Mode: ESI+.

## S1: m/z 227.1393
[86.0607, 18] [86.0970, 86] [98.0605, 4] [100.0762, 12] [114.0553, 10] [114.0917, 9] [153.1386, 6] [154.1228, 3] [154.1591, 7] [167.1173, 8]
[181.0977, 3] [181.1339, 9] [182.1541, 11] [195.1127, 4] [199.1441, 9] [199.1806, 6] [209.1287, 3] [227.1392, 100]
Ion formula C11H19N2O3+; adduct and structure open. Class: Carboxylic acids and derivatives. Estimated probability 1.00. It comes off at 298 s.
Annotated peaks: 227.1392 = precursor; 199.1441 = C10H19N2O2+; 195.1127 = C10H15N2O2+; 181.1339 = C10H17N2O+; 167.1173 = C9H15N2O+; 153.1386 = C9H17N2+; 114.0917 = C6H12NO+; 114.0553 = C5H8NO2+; 100.0762 = C5H10NO+; 98.0605 = C5H8NO+; 86.0970 = C5H12N+; 86.0607 = C4H8NO+

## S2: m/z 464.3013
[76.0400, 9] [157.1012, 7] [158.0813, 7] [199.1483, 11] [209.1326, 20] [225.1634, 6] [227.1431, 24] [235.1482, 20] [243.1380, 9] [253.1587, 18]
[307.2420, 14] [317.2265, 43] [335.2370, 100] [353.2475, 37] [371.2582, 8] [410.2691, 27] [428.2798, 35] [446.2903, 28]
Level 3: related to the [M+H]+ ion of glycocholic acid, CC(CCC(=O)NCC(=O)O)C1CCC2C3C(O)CC4CC(O)CCC4(C)C3CC(O)C12C, with -H2 (-2.0157 Da). Ion C26H42NO6+, neutral C26H41NO6. Suggests two fewer hydrogens (one more ring or double bond). The formula is firmer than the structure. It comes off at 299 s.
Annotated peaks: 446.2903 = C26H40NO5+; 428.2798 = C26H38NO4+; 410.2691 = C26H36NO3+; 353.2475 = C24H33O2+; 335.2370 = C24H31O+; 317.2265 = C24H29+; 307.2420 = C23H31+; 253.1587 = C18H21O+; 235.1482 = C18H19+; 227.1431 = C16H19O+; 225.1634 = C17H21+; 209.1326 = C16H17+; 199.1483 = C15H19+; 158.0813 = C7H12NO3+; 157.1012 = C12H13+; 76.0400 = C2H6NO2+

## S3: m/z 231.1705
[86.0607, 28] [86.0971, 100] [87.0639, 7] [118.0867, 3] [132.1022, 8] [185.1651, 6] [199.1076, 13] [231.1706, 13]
Likely formula C11H22N2O3 ([M+H]+, ion C11H23N2O3+). Class: Carboxylic acids and derivatives. Estimated probability 0.99. It comes off at 300 s.
Annotated peaks: 231.1706 = precursor; 185.1651 = C10H21N2O+; 132.1022 = C6H14NO2+; 86.0971 = C5H12N+; 86.0607 = C4H8NO+

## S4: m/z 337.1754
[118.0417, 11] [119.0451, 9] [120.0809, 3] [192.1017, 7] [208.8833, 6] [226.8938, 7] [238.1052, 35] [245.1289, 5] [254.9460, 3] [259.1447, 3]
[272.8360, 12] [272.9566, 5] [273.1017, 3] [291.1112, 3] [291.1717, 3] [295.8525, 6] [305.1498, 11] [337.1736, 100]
Likely formula C15H26N2O5 ([M+Na]+, ion C15H26N2NaO5+). Class: Carboxylic acids and derivatives. Estimated probability 0.95. It comes off at 301 s.
Annotated peaks: 337.1736 = precursor; 259.1447 = C15H19N2O2+; 245.1289 = C14H17N2O2+; 238.1052 = C10H17NNaO4+; 192.1017 = C11H14NO2+; 120.0809 = C8H10N+; 119.0451 = C3H7N2O3+; 118.0417 = C8H6O+•

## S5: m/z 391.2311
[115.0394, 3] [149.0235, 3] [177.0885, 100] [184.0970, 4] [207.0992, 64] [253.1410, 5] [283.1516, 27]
C15H30N6O6, seen as [M+H]+. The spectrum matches Hexa(methoxymethyl)melamine, COCN(COC)c1nc(N(COC)COC)nc(N(COC)COC)n1 (MSI level 2). No standard was run, so an isomer is possible. Belongs to Organic nitrogen compounds > Organonitrogen compounds. It comes off at 302 s.
Annotated peaks: 207.0992 = C8H11N6O+; 177.0885 = C7H9N6+

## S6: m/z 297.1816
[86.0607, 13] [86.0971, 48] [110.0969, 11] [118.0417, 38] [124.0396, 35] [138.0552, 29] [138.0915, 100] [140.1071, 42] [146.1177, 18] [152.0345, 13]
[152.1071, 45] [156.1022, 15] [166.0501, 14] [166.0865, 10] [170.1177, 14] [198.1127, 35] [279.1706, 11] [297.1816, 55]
Ion formula C15H25N2O4+; adduct and structure open. Estimated probability 0.99. It comes off at 302 s.
Annotated peaks: 297.1816 = precursor; 279.1706 = C15H23N2O3+; 198.1127 = C10H16NO3+; 170.1177 = C9H16NO2+; 166.0865 = C9H12NO2+; 166.0501 = C8H8NO3+; 156.1022 = C8H14NO2+; 152.1071 = C9H14NO+; 152.0345 = C7H6NO3+; 146.1177 = C7H16NO2+; 140.1071 = C8H14NO+; 138.0915 = C8H12NO+; 138.0552 = C7H8NO2+; 124.0396 = C6H6NO2+; 118.0417 = C8H6O+•; 110.0969 = C7H12N+; 86.0971 = C5H12N+; 86.0607 = C4H8NO+

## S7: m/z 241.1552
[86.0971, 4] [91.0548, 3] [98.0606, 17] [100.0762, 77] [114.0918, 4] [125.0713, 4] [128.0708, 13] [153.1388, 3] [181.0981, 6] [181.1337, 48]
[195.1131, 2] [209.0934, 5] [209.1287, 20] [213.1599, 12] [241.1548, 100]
Likely formula C12H20N2O3 ([M+H]+, ion C12H21N2O3+). Class: Carboxylic acids and derivatives. Estimated probability 0.86. It comes off at 303 s.
Structure candidates for C12H20N2O3 [M+H]+, most likely first: Gallaecimonamide B, COC12CCCN1C(=O)C(CC(C)C)NC2=O 0.21; Methylcordysinin A, COC1CCC2C(=O)NC(CC(C)C)C(=O)N12 0.13; other 0.66
Annotated peaks: 241.1548 = precursor; 213.1599 = C11H21N2O2+; 209.1287 = C11H17N2O2+; 181.1337 = C10H17N2O+; 181.0981 = C9H13N2O2+; 153.1388 = C9H17N2+; 128.0708 = C6H10NO2+; 125.0713 = C6H9N2O+; 114.0918 = C6H12NO+; 100.0762 = C5H10NO+; 98.0606 = C5H8NO+; 86.0971 = C5H12N+

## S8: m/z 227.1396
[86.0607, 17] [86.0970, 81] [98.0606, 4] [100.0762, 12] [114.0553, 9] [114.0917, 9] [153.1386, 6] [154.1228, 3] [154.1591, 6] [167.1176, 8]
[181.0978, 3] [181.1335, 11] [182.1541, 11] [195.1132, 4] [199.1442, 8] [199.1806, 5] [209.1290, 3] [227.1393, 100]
Ion formula C11H19N2O3+; adduct and structure open. Class: Carboxylic acids and derivatives. Estimated probability 1.00. It comes off at 304 s.
Annotated peaks: 227.1393 = precursor; 199.1442 = C10H19N2O2+; 195.1132 = C10H15N2O2+; 181.1335 = C10H17N2O+; 167.1176 = C9H15N2O+; 153.1386 = C9H17N2+; 114.0917 = C6H12NO+; 114.0553 = C5H8NO2+; 100.0762 = C5H10NO+; 98.0606 = C5H8NO+; 86.0970 = C5H12N+; 86.0607 = C4H8NO+

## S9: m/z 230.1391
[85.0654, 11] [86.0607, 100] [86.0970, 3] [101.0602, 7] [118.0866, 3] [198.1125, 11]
Likely formula C11H19NO4 ([M+H]+, ion C11H20NO4+). Class: Carboxylic acids and derivatives. Estimated probability 0.94. It comes off at 304 s.
Structure candidates for C11H19NO4 [M+H]+, most likely first: 3-methyl-2-(5-oxohexanoylamino)butanoic acid, CC(=O)CCCC(=O)NC(C(=O)O)C(C)C 0.25; other 0.75
Annotated peaks: 198.1125 = C10H16NO3+; 101.0602 = C5H9O2+; 86.0607 = C4H8NO+; 85.0654 = C5H9O+

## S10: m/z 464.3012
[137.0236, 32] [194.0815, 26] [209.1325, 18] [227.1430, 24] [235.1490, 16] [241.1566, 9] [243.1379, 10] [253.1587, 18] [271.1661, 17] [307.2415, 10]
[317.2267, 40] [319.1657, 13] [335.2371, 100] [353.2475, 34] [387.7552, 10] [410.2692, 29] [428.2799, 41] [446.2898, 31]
Ion formula C26H42NO6+; adduct and structure open. Class: Steroids and steroid derivatives. Estimated probability 1.00. It comes off at 305 s.
Annotated peaks: 446.2898 = C26H40NO5+; 428.2799 = C26H38NO4+; 410.2692 = C26H36NO3+; 353.2475 = C24H33O2+; 335.2371 = C24H31O+; 317.2267 = C24H29+; 307.2415 = C23H31+; 253.1587 = C18H21O+; 243.1379 = C16H19O2+; 235.1490 = C18H19+; 227.1430 = C16H19O+; 209.1325 = C16H17+; 194.0815 = C10H12NO3+; 137.0236 = C7H5O3+

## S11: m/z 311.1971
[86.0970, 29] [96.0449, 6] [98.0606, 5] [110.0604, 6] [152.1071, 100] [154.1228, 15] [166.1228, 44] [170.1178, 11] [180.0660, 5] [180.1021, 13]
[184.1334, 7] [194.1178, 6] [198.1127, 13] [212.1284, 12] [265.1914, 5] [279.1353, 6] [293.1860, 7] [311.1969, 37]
Ion formula C16H27N2O4+; adduct and structure open. Class: Carboxylic acids and derivatives. Estimated probability 0.98. It comes off at 305 s.
Annotated peaks: 311.1969 = precursor; 293.1860 = C16H25N2O3+; 265.1914 = C15H25N2O2+; 212.1284 = C11H18NO3+; 198.1127 = C10H16NO3+; 194.1178 = C11H16NO2+; 184.1334 = C10H18NO2+; 180.1021 = C10H14NO2+; 180.0660 = C9H10NO3+; 170.1178 = C9H16NO2+; 166.1228 = C10H16NO+; 154.1228 = C9H16NO+; 152.1071 = C9H14NO+; 110.0604 = C6H8NO+; 98.0606 = C5H8NO+; 96.0449 = C5H6NO+; 86.0970 = C5H12N+

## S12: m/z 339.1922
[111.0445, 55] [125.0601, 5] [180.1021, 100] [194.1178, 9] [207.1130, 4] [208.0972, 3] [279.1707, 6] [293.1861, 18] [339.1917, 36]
Ion formula C17H27N2O5+; adduct and structure open. Class: Carboxylic acids and derivatives. Estimated probability 0.99. It comes off at 307 s.
Annotated peaks: 339.1917 = precursor; 293.1861 = C16H25N2O3+; 279.1707 = C15H23N2O3+; 194.1178 = C11H16NO2+; 180.1021 = C10H14NO2+; 125.0601 = C7H9O2+; 111.0445 = C6H7O2+

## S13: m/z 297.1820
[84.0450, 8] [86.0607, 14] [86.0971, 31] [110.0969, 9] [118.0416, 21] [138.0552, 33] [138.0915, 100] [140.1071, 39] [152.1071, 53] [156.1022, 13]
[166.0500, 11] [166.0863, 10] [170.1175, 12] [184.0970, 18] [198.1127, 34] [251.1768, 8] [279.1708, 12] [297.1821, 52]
Ion formula C15H25N2O4+; adduct and structure open. Estimated probability 0.99. It comes off at 308 s.
Annotated peaks: 297.1821 = precursor; 279.1708 = C15H23N2O3+; 198.1127 = C10H16NO3+; 184.0970 = C9H14NO3+; 170.1175 = C9H16NO2+; 166.0863 = C9H12NO2+; 166.0500 = C8H8NO3+; 156.1022 = C8H14NO2+; 152.1071 = C9H14NO+; 140.1071 = C8H14NO+; 138.0915 = C8H12NO+; 138.0552 = C7H8NO2+; 118.0416 = C8H6O+•; 110.0969 = C7H12N+; 86.0971 = C5H12N+; 86.0607 = C4H8NO+; 84.0450 = C4H6NO+

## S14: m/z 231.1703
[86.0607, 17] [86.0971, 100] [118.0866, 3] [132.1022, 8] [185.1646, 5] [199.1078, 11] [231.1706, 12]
Ion formula C11H23N2O3+; adduct and structure open. Class: Carboxylic acids and derivatives. Estimated probability 1.00. It comes off at 308 s.
Annotated peaks: 231.1706 = precursor; 185.1646 = C10H21N2O+; 132.1022 = C6H14NO2+; 86.0971 = C5H12N+; 86.0607 = C4H8NO+

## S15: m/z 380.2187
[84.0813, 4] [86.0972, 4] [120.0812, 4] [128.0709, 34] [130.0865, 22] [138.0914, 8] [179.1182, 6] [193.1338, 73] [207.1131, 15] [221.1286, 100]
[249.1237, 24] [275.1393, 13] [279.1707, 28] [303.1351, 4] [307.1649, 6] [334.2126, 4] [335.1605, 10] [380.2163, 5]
Ion formula C19H30N3O5+; adduct and structure open. Estimated probability 0.94. It comes off at 308 s.
Annotated peaks: 380.2163 = precursor; 335.1605 = C17H23N2O5+; 307.1649 = C16H23N2O4+; 279.1707 = C15H23N2O3+; 275.1393 = C15H19N2O3+; 249.1237 = C13H17N2O3+; 221.1286 = C12H17N2O2+; 207.1131 = C11H15N2O2+; 193.1338 = C11H17N2O+; 179.1182 = C10H15N2O+; 138.0914 = C8H12NO+; 130.0865 = C6H12NO2+; 128.0709 = C6H10NO2+; 86.0972 = C5H12N+

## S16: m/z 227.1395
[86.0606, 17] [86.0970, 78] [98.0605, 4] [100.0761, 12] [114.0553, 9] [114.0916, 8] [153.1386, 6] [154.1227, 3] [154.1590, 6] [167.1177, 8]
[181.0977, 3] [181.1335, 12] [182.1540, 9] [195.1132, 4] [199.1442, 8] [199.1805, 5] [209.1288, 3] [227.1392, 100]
Ion formula C11H19N2O3+; adduct and structure open. Class: Carboxylic acids and derivatives. Estimated probability 1.00. It comes off at 310 s.
Annotated peaks: 227.1392 = precursor; 199.1442 = C10H19N2O2+; 195.1132 = C10H15N2O2+; 181.1335 = C10H17N2O+; 167.1177 = C9H15N2O+; 153.1386 = C9H17N2+; 114.0916 = C6H12NO+; 114.0553 = C5H8NO2+; 100.0761 = C5H10NO+; 98.0605 = C5H8NO+; 86.0970 = C5H12N+; 86.0606 = C4H8NO+

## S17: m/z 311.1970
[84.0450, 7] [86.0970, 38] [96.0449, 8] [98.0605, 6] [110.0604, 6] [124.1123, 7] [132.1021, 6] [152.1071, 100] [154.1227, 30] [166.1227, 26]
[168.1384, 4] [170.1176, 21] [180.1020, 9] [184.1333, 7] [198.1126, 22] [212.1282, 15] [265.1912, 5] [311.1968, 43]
Ion formula C16H27N2O4+; adduct and structure open. Class: Carboxylic acids and derivatives. Estimated probability 0.98. It comes off at 312 s.
Annotated peaks: 311.1968 = precursor; 265.1912 = C15H25N2O2+; 212.1282 = C11H18NO3+; 198.1126 = C10H16NO3+; 184.1333 = C10H18NO2+; 180.1020 = C10H14NO2+; 170.1176 = C9H16NO2+; 168.1384 = C10H18NO+; 166.1227 = C10H16NO+; 154.1227 = C9H16NO+; 152.1071 = C9H14NO+; 132.1021 = C6H14NO2+; 124.1123 = C8H14N+; 110.0604 = C6H8NO+; 98.0605 = C5H8NO+; 96.0449 = C5H6NO+; 86.0970 = C5H12N+; 84.0450 = C4H6NO+

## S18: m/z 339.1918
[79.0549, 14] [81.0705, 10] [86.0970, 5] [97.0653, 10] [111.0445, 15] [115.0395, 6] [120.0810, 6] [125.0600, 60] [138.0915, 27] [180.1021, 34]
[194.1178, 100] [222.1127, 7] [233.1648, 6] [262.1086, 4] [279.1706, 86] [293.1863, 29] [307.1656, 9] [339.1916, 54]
Likely formula C17H26N2O5 ([M+H]+, ion C17H27N2O5+). Class: Carboxylic acids and derivatives. Estimated probability 0.83. It comes off at 312 s.
Annotated peaks: 339.1916 = precursor; 307.1656 = C16H23N2O4+; 293.1863 = C16H25N2O3+; 279.1706 = C15H23N2O3+; 262.1086 = C14H16NO4+; 233.1648 = C14H21N2O+; 222.1127 = C12H16NO3+; 194.1178 = C11H16NO2+; 180.1021 = C10H14NO2+; 138.0915 = C8H12NO+; 125.0600 = C7H9O2+; 120.0810 = C8H10N+; 115.0395 = C5H7O3+; 111.0445 = C6H7O2+; 97.0653 = C6H9O+; 86.0970 = C5H12N+; 81.0705 = C6H9+; 79.0549 = C6H7+

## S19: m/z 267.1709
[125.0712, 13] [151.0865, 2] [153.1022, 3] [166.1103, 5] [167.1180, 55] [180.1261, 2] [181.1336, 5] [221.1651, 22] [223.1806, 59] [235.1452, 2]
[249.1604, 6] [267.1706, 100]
Ion formula C14H23N2O3+; adduct and structure open. Class: Diazines. Estimated probability 0.99. It comes off at 313 s.
Annotated peaks: 267.1706 = precursor; 249.1604 = C14H21N2O2+; 223.1806 = C13H23N2O+; 221.1651 = C13H21N2O+; 181.1336 = C10H17N2O+; 167.1180 = C9H15N2O+; 153.1022 = C8H13N2O+; 125.0712 = C6H9N2O+

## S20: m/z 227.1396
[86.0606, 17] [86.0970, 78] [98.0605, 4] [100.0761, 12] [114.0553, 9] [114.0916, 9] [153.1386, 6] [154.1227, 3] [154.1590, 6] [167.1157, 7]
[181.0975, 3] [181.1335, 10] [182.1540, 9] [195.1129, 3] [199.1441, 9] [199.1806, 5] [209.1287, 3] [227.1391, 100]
Ion formula C11H19N2O3+; adduct and structure open. Class: Carboxylic acids and derivatives. Estimated probability 1.00. It comes off at 316 s.
Annotated peaks: 227.1391 = precursor; 199.1441 = C10H19N2O2+; 195.1129 = C10H15N2O2+; 181.1335 = C10H17N2O+; 181.0975 = C9H13N2O2+; 153.1386 = C9H17N2+; 114.0916 = C6H12NO+; 114.0553 = C5H8NO2+; 100.0761 = C5H10NO+; 98.0605 = C5H8NO+; 86.0970 = C5H12N+; 86.0606 = C4H8NO+

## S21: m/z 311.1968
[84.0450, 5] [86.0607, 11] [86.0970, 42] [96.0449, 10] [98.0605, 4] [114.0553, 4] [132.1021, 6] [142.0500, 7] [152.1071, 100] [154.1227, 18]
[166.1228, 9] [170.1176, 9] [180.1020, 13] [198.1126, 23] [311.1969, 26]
Ion formula C16H27N2O4+; adduct and structure open. Class: Carboxylic acids and derivatives. Estimated probability 0.98. It comes off at 317 s.
Annotated peaks: 311.1969 = precursor; 198.1126 = C10H16NO3+; 180.1020 = C10H14NO2+; 170.1176 = C9H16NO2+; 166.1228 = C10H16NO+; 154.1227 = C9H16NO+; 152.1071 = C9H14NO+; 142.0500 = C6H8NO3+; 132.1021 = C6H14NO2+; 114.0553 = C5H8NO2+; 98.0605 = C5H8NO+; 96.0449 = C5H6NO+; 86.0970 = C5H12N+; 86.0607 = C4H8NO+; 84.0450 = C4H6NO+

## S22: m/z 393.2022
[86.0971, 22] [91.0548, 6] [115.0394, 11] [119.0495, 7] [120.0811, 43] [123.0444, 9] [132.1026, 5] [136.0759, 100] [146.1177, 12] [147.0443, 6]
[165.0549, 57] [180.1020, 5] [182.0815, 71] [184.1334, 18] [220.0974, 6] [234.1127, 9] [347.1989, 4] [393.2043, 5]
Likely formula C20H28N2O6 ([M+H]+, ion C20H29N2O6+). Class: Carboxylic acids and derivatives. Estimated probability 0.99. It comes off at 318 s.
Annotated peaks: 393.2043 = precursor; 234.1127 = C13H16NO3+; 220.0974 = C12H14NO3+; 184.1334 = C10H18NO2+; 182.0815 = C9H12NO3+; 180.1020 = C10H14NO2+; 165.0549 = C9H9O3+; 147.0443 = C9H7O2+; 146.1177 = C7H16NO2+; 136.0759 = C8H10NO+; 132.1026 = C6H14NO2+; 123.0444 = C7H7O2+; 120.0811 = C8H10N+; 119.0495 = C8H7O+; 115.0394 = C5H7O3+; 91.0548 = C7H7+; 86.0971 = C5H12N+

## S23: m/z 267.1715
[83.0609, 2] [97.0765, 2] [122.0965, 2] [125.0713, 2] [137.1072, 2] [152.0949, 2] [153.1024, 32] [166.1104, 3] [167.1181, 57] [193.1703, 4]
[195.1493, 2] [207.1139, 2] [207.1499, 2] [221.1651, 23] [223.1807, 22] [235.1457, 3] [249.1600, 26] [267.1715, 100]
Ion formula C14H23N2O3+; adduct and structure open. Estimated probability 0.99. It comes off at 318 s.
Annotated peaks: 267.1715 = precursor; 249.1600 = C14H21N2O2+; 223.1807 = C13H23N2O+; 221.1651 = C13H21N2O+; 193.1703 = C12H21N2+; 167.1181 = C9H15N2O+; 153.1024 = C8H13N2O+; 137.1072 = C8H13N2+; 125.0713 = C6H9N2O+; 122.0965 = C8H12N+

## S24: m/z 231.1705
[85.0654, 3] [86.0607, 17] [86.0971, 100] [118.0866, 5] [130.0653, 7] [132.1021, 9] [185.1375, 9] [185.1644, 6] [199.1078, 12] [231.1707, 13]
Likely formula C11H22N2O3 ([M+H]+, ion C11H23N2O3+). Class: Carboxylic acids and derivatives. Estimated probability 0.97. It comes off at 319 s.
Annotated peaks: 231.1707 = precursor; 185.1644 = C10H21N2O+; 132.1021 = C6H14NO2+; 118.0866 = C5H12NO2+; 86.0971 = C5H12N+; 86.0607 = C4H8NO+

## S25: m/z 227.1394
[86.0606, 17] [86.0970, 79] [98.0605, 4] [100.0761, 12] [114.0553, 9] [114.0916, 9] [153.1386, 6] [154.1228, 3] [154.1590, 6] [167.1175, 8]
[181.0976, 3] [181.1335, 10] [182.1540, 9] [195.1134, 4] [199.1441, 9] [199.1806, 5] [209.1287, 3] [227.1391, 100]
Ion formula C11H19N2O3+; adduct and structure open. Class: Carboxylic acids and derivatives. Estimated probability 1.00. It comes off at 322 s.
Annotated peaks: 227.1391 = precursor; 209.1287 = C11H17N2O2+; 199.1441 = C10H19N2O2+; 195.1134 = C10H15N2O2+; 181.1335 = C10H17N2O+; 181.0976 = C9H13N2O2+; 167.1175 = C9H15N2O+; 153.1386 = C9H17N2+; 114.0916 = C6H12NO+; 114.0553 = C5H8NO2+; 100.0761 = C5H10NO+; 98.0605 = C5H8NO+; 86.0970 = C5H12N+; 86.0606 = C4H8NO+

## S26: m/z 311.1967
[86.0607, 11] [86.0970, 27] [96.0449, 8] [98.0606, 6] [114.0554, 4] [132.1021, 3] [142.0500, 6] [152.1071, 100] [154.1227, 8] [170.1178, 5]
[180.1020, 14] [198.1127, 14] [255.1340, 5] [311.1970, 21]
Ion formula C16H27N2O4+; adduct and structure open. Class: Carboxylic acids and derivatives. Estimated probability 0.98. It comes off at 323 s.
Annotated peaks: 311.1970 = precursor; 255.1340 = C12H19N2O4+; 198.1127 = C10H16NO3+; 180.1020 = C10H14NO2+; 170.1178 = C9H16NO2+; 154.1227 = C9H16NO+; 152.1071 = C9H14NO+; 142.0500 = C6H8NO3+; 98.0606 = C5H8NO+; 96.0449 = C5H6NO+; 86.0970 = C5H12N+; 86.0607 = C4H8NO+

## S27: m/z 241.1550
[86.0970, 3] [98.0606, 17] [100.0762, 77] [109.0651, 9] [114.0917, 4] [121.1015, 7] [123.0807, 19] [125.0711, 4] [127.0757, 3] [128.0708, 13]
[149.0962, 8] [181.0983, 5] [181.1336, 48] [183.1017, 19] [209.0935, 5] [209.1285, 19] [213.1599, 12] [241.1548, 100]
Likely formula C12H20N2O3 ([M+H]+, ion C12H21N2O3+). Class: Carboxylic acids and derivatives. Estimated probability 0.83. It comes off at 323 s.
Structure candidates for C12H20N2O3 [M+H]+, most likely first: Gallaecimonamide B, COC12CCCN1C(=O)C(CC(C)C)NC2=O 0.21; Methylcordysinin A, COC1CCC2C(=O)NC(CC(C)C)C(=O)N12 0.13; other 0.66
Annotated peaks: 241.1548 = precursor; 213.1599 = C11H21N2O2+; 209.1285 = C11H17N2O2+; 183.1017 = C10H15O3+; 181.1336 = C10H17N2O+; 181.0983 = C9H13N2O2+; 149.0962 = C10H13O+; 128.0708 = C6H10NO2+; 127.0757 = C7H11O2+; 125.0711 = C6H9N2O+; 123.0807 = C8H11O+; 121.1015 = C9H13+; 114.0917 = C6H12NO+; 109.0651 = C7H9O+; 100.0762 = C5H10NO+; 98.0606 = C5H8NO+; 86.0970 = C5H12N+

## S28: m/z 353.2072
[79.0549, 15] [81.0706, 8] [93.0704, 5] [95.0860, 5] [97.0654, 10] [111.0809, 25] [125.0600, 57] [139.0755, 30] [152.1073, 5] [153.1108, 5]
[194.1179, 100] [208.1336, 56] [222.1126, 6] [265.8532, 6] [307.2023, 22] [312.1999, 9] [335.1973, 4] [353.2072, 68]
Ion formula C18H29N2O5+; adduct and structure open. Class: Carboxylic acids and derivatives. Estimated probability 0.99. It comes off at 324 s.
Annotated peaks: 353.2072 = precursor; 335.1973 = C18H27N2O4+; 307.2023 = C17H27N2O3+; 222.1126 = C12H16NO3+; 208.1336 = C12H18NO2+; 194.1179 = C11H16NO2+; 152.1073 = C9H14NO+; 139.0755 = C8H11O2+; 125.0600 = C7H9O2+; 111.0809 = C7H11O+; 97.0654 = C6H9O+; 95.0860 = C7H11+; 93.0704 = C7H9+; 81.0706 = C6H9+; 79.0549 = C6H7+

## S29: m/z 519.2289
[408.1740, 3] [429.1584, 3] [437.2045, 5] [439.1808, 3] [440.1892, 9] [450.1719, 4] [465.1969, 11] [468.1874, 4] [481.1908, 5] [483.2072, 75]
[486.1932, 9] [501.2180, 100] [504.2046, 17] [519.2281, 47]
Level 4: C20H39O15+. It comes off at 325 s.
Annotated peaks: 519.2281 = precursor; 501.2180 = C20H37O14+; 483.2072 = C20H35O13+; 465.1969 = C20H33O12+

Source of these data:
Sample origin: Alteromonas
Mass spectrometer: Q Exactive
Genotype: wild type
Method: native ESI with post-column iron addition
Extract: PPL SPE, acidified to pH 2
Medium: iron-supplemented medium
Data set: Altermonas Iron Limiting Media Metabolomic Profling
